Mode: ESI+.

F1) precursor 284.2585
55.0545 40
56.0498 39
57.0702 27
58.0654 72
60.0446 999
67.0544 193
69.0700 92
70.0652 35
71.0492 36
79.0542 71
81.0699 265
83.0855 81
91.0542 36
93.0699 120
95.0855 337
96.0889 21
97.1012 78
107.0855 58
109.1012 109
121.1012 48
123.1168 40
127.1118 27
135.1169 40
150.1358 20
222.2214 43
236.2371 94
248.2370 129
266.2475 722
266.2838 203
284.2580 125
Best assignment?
Composition C17H34NO2+; not identified further. RT 8.5 min.
Assigned peaks: 58.0654 C3H8N+ | 60.0446 C2H6NO+ | 67.0544 C5H7+ | 69.0700 C5H9+ | 79.0542 C6H7+ | 81.0699 C6H9+ | 83.0855 C6H11+ | 93.0699 C7H9+ | 95.0855 C7H11+ | 97.1012 C7H13+ | 107.0855 C8H11+ | 109.1012 C8H13+ | 121.1012 C9H13+ | 123.1168 C9H15+ | 222.2214 C15H28N+ (loss of C2H6O2) | 236.2371 C16H30N+ (loss of CH4O2) | 248.2370 C17H30N+ (loss of 2 H2O) | 266.2475 C17H32NO+ (loss of H2O) | 284.2580 C17H34NO2+ precursor

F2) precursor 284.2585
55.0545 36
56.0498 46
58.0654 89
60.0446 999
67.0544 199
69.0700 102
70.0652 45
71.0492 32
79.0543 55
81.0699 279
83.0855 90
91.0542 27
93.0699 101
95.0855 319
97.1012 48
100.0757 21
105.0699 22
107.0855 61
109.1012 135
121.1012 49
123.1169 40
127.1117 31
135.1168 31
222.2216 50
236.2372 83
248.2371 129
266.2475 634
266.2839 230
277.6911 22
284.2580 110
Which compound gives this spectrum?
Composition C17H34NO2+; not identified further. RT 8.5 min.
Assigned peaks: 56.0498 C3H6N+ | 58.0654 C3H8N+ | 60.0446 C2H6NO+ | 67.0544 C5H7+ | 69.0700 C5H9+ | 70.0652 C4H8N+ | 79.0543 C6H7+ | 81.0699 C6H9+ | 83.0855 C6H11+ | 93.0699 C7H9+ | 95.0855 C7H11+ | 97.1012 C7H13+ | 107.0855 C8H11+ | 109.1012 C8H13+ | 121.1012 C9H13+ | 222.2216 C15H28N+ (loss of C2H6O2) | 236.2372 C16H30N+ (loss of CH4O2) | 248.2371 C17H30N+ (loss of 2 H2O) | 266.2475 C17H32NO+ (loss of H2O) | 284.2580 C17H34NO2+ precursor

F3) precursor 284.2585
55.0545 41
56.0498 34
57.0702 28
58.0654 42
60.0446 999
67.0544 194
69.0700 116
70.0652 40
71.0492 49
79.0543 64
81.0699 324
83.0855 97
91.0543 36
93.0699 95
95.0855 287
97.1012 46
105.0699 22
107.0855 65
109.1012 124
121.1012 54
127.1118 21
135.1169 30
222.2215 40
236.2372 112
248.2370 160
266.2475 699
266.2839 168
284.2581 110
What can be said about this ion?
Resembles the [M+H]+ spectrum of SPB 17:1;O2 (m/z 286.2741); the precursor differs by -H2. Ion C17H34NO2+, neutral C17H33NO2. The formula is firmer than the structure. RT 8.5 min.
Assigned peaks: 55.0545 C4H7+ | 56.0498 C3H6N+ | 57.0702 C4H9+ | 60.0446 C2H6NO+ | 67.0544 C5H7+ | 69.0700 C5H9+ | 70.0652 C4H8N+ | 71.0492 C4H7O+ | 79.0543 C6H7+ | 81.0699 C6H9+ | 83.0855 C6H11+ | 91.0543 C7H7+ | 93.0699 C7H9+ | 95.0855 C7H11+ | 97.1012 C7H13+ | 105.0699 C8H9+ | 107.0855 C8H11+ | 109.1012 C8H13+ | 121.1012 C9H13+ | 135.1169 C10H15+ | 222.2215 C15H28N+ (loss of C2H6O2) | 236.2372 C16H30N+ (loss of CH4O2) | 248.2370 C17H30N+ (loss of 2 H2O) | 266.2475 C17H32NO+ (loss of H2O) | 284.2581 C17H34NO2+ precursor

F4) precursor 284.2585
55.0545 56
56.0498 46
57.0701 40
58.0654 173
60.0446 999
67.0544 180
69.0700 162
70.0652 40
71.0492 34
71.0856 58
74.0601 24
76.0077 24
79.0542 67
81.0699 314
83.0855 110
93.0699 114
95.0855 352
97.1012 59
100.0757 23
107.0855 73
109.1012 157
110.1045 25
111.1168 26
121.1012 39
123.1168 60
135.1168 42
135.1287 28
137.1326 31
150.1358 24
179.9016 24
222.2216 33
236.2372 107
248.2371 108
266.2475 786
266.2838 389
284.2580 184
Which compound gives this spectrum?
Composition C17H34NO2+; not identified further. RT 8.5 min.
Assigned peaks: 55.0545 C4H7+ | 56.0498 C3H6N+ | 58.0654 C3H8N+ | 60.0446 C2H6NO+ | 67.0544 C5H7+ | 69.0700 C5H9+ | 70.0652 C4H8N+ | 71.0856 C5H11+ | 79.0542 C6H7+ | 81.0699 C6H9+ | 83.0855 C6H11+ | 93.0699 C7H9+ | 95.0855 C7H11+ | 97.1012 C7H13+ | 107.0855 C8H11+ | 109.1012 C8H13+ | 123.1168 C9H15+ | 135.1168 C10H15+ | 236.2372 C16H30N+ (loss of CH4O2) | 248.2371 C17H30N+ (loss of 2 H2O) | 266.2475 C17H32NO+ (loss of H2O) | 284.2580 C17H34NO2+ precursor

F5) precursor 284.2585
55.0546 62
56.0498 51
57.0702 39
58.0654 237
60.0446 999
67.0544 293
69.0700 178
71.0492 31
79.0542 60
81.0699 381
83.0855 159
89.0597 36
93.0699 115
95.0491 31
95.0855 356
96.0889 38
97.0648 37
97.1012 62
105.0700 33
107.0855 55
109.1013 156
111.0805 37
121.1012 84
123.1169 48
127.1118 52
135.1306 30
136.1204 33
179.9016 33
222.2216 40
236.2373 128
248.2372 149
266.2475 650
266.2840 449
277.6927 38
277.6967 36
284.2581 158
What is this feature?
Composition C17H34NO2+; not identified further. RT 8.5 min.
Assigned peaks: 55.0546 C4H7+ | 56.0498 C3H6N+ | 58.0654 C3H8N+ | 60.0446 C2H6NO+ | 67.0544 C5H7+ | 69.0700 C5H9+ | 79.0542 C6H7+ | 81.0699 C6H9+ | 83.0855 C6H11+ | 93.0699 C7H9+ | 95.0855 C7H11+ | 97.1012 C7H13+ | 107.0855 C8H11+ | 109.1013 C8H13+ | 121.1012 C9H13+ | 123.1169 C9H15+ | 127.1118 C8H15O+ | 222.2216 C15H28N+ (loss of C2H6O2) | 236.2373 C16H30N+ (loss of CH4O2) | 248.2372 C17H30N+ (loss of 2 H2O) | 266.2475 C17H32NO+ (loss of H2O) | 284.2581 C17H34NO2+ precursor

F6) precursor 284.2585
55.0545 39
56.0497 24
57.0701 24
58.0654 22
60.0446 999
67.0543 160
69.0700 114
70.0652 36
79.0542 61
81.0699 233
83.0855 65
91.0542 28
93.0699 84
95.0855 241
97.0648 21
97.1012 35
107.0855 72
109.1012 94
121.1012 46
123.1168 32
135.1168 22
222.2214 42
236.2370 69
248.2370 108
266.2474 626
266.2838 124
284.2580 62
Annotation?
Composition C17H34NO2+; not identified further. RT 8.4 min.
Assigned peaks: 60.0446 C2H6NO+ | 67.0543 C5H7+ | 69.0700 C5H9+ | 79.0542 C6H7+ | 81.0699 C6H9+ | 83.0855 C6H11+ | 93.0699 C7H9+ | 95.0855 C7H11+ | 107.0855 C8H11+ | 109.1012 C8H13+ | 121.1012 C9H13+ | 222.2214 C15H28N+ (loss of C2H6O2) | 236.2370 C16H30N+ (loss of CH4O2) | 248.2370 C17H30N+ (loss of 2 H2O) | 266.2474 C17H32NO+ (loss of H2O) | 284.2580 C17H34NO2+ precursor

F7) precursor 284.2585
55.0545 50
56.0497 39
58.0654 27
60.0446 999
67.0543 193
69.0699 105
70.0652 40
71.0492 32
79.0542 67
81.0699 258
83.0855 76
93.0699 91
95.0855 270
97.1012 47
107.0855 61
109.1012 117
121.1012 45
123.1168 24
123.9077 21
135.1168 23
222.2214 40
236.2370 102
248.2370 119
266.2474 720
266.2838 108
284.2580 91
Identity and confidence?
Level 3: related to SPB 17:1;O2, with -H2 (-2.0157 Da). So [M+H]+ of C17H33NO2. The link is tentative. RT 8.5 min.
Assigned peaks: 55.0545 C4H7+ | 56.0497 C3H6N+ | 60.0446 C2H6NO+ | 67.0543 C5H7+ | 69.0699 C5H9+ | 70.0652 C4H8N+ | 71.0492 C4H7O+ | 79.0542 C6H7+ | 81.0699 C6H9+ | 83.0855 C6H11+ | 93.0699 C7H9+ | 95.0855 C7H11+ | 97.1012 C7H13+ | 107.0855 C8H11+ | 109.1012 C8H13+ | 121.1012 C9H13+ | 123.1168 C9H15+ | 135.1168 C10H15+ | 222.2214 C15H28N+ (loss of C2H6O2) | 236.2370 C16H30N+ (loss of CH4O2) | 248.2370 C17H30N+ (loss of 2 H2O) | 266.2474 C17H32NO+ (loss of H2O) | 284.2580 C17H34NO2+ precursor

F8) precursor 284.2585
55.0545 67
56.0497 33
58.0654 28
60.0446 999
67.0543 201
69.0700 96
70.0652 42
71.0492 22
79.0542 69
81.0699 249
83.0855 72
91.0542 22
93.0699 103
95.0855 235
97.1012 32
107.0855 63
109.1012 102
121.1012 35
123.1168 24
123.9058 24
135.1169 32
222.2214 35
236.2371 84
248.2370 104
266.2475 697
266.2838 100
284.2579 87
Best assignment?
Level 3: related to SPB 17:1;O2, with -H2 (-2.0157 Da). Ion C17H34NO2+, neutral C17H33NO2. The formula is firmer than the structure. RT 8.4 min.
Assigned peaks: 55.0545 C4H7+ | 56.0497 C3H6N+ | 60.0446 C2H6NO+ | 67.0543 C5H7+ | 69.0700 C5H9+ | 70.0652 C4H8N+ | 71.0492 C4H7O+ | 79.0542 C6H7+ | 81.0699 C6H9+ | 83.0855 C6H11+ | 91.0542 C7H7+ | 93.0699 C7H9+ | 95.0855 C7H11+ | 97.1012 C7H13+ | 107.0855 C8H11+ | 109.1012 C8H13+ | 121.1012 C9H13+ | 123.1168 C9H15+ | 135.1169 C10H15+ | 222.2214 C15H28N+ (loss of C2H6O2) | 236.2371 C16H30N+ (loss of CH4O2) | 248.2370 C17H30N+ (loss of 2 H2O) | 266.2475 C17H32NO+ (loss of H2O) | 284.2579 C17H34NO2+ precursor

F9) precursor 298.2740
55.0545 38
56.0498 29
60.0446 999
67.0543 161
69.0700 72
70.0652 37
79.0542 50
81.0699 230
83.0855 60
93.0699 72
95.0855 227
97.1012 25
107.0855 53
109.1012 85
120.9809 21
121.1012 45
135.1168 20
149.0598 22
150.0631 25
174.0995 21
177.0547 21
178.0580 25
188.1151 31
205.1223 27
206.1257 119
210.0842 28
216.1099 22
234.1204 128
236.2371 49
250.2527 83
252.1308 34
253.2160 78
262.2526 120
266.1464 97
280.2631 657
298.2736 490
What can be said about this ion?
Composition C18H36NO2+; not identified further. RT 8.8 min.
Assigned peaks: 60.0446 C2H6NO+ | 67.0543 C5H7+ | 69.0700 C5H9+ | 79.0542 C6H7+ | 81.0699 C6H9+ | 83.0855 C6H11+ | 93.0699 C7H9+ | 95.0855 C7H11+ | 107.0855 C8H11+ | 109.1012 C8H13+ | 121.1012 C9H13+ | 236.2371 C16H30N+ (loss of C2H6O2) | 250.2527 C17H32N+ (loss of CH4O2) | 253.2160 C16H29O2+ (loss of C2H7N) | 262.2526 C18H32N+ (loss of 2 H2O) | 280.2631 C18H34NO+ (loss of H2O) | 298.2736 C18H36NO2+ precursor

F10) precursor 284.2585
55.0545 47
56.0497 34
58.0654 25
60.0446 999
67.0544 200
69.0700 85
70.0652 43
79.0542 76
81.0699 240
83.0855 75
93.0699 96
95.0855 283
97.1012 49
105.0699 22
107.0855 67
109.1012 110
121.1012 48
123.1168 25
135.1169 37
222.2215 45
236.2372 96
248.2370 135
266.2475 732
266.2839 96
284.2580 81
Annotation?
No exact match. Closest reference: SPB 17:1;O2 ([M+H]+ 286.2741), shifted by -2.0157 (-H2). Likely C17H33NO2, observed as [M+H]+. The link is tentative. RT 8.4 min.
Assigned peaks: 55.0545 C4H7+ | 56.0497 C3H6N+ | 60.0446 C2H6NO+ | 67.0544 C5H7+ | 69.0700 C5H9+ | 70.0652 C4H8N+ | 79.0542 C6H7+ | 81.0699 C6H9+ | 83.0855 C6H11+ | 93.0699 C7H9+ | 95.0855 C7H11+ | 97.1012 C7H13+ | 105.0699 C8H9+ | 107.0855 C8H11+ | 109.1012 C8H13+ | 121.1012 C9H13+ | 123.1168 C9H15+ | 135.1169 C10H15+ | 222.2215 C15H28N+ (loss of C2H6O2) | 236.2372 C16H30N+ (loss of CH4O2) | 248.2370 C17H30N+ (loss of 2 H2O) | 266.2475 C17H32NO+ (loss of H2O) | 284.2580 C17H34NO2+ precursor

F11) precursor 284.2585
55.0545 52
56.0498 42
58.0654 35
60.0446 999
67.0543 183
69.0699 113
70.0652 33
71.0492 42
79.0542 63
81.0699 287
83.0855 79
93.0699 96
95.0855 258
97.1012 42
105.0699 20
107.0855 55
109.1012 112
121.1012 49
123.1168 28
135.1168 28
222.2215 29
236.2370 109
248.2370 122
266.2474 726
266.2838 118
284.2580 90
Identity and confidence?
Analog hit: SPB 17:1;O2 | [M+H]+ | delta -2.0157 | -H2. So [M+H]+ of C17H33NO2. Treat the relationship as a lead only. RT 8.5 min.
Assigned peaks: 55.0545 C4H7+ | 56.0498 C3H6N+ | 60.0446 C2H6NO+ | 67.0543 C5H7+ | 69.0699 C5H9+ | 70.0652 C4H8N+ | 71.0492 C4H7O+ | 79.0542 C6H7+ | 81.0699 C6H9+ | 83.0855 C6H11+ | 93.0699 C7H9+ | 95.0855 C7H11+ | 97.1012 C7H13+ | 105.0699 C8H9+ | 107.0855 C8H11+ | 109.1012 C8H13+ | 121.1012 C9H13+ | 123.1168 C9H15+ | 135.1168 C10H15+ | 222.2215 C15H28N+ (loss of C2H6O2) | 236.2370 C16H30N+ (loss of CH4O2) | 248.2370 C17H30N+ (loss of 2 H2O) | 266.2474 C17H32NO+ (loss of H2O) | 284.2580 C17H34NO2+ precursor

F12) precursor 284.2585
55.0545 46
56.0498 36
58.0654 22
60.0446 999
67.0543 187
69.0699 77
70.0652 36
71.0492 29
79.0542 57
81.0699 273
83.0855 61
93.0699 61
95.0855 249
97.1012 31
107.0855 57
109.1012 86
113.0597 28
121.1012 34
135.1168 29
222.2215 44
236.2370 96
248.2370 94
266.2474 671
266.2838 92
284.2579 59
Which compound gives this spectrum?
Composition C17H34NO2+; not identified further. RT 8.4 min.
Assigned peaks: 55.0545 C4H7+ | 60.0446 C2H6NO+ | 67.0543 C5H7+ | 69.0699 C5H9+ | 79.0542 C6H7+ | 81.0699 C6H9+ | 83.0855 C6H11+ | 93.0699 C7H9+ | 95.0855 C7H11+ | 107.0855 C8H11+ | 109.1012 C8H13+ | 222.2215 C15H28N+ (loss of C2H6O2) | 236.2370 C16H30N+ (loss of CH4O2) | 248.2370 C17H30N+ (loss of 2 H2O) | 266.2474 C17H32NO+ (loss of H2O) | 284.2579 C17H34NO2+ precursor

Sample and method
Sample origin: Bacteroides thetaiotaomicron
Strain: VPI-5482
Treatment: alkyne palmitic acid
Method: positive mode, targeted PRM
Genotype: wild type
Data set: Labeled B. thetaiotaomicron sphingolipids and host systems
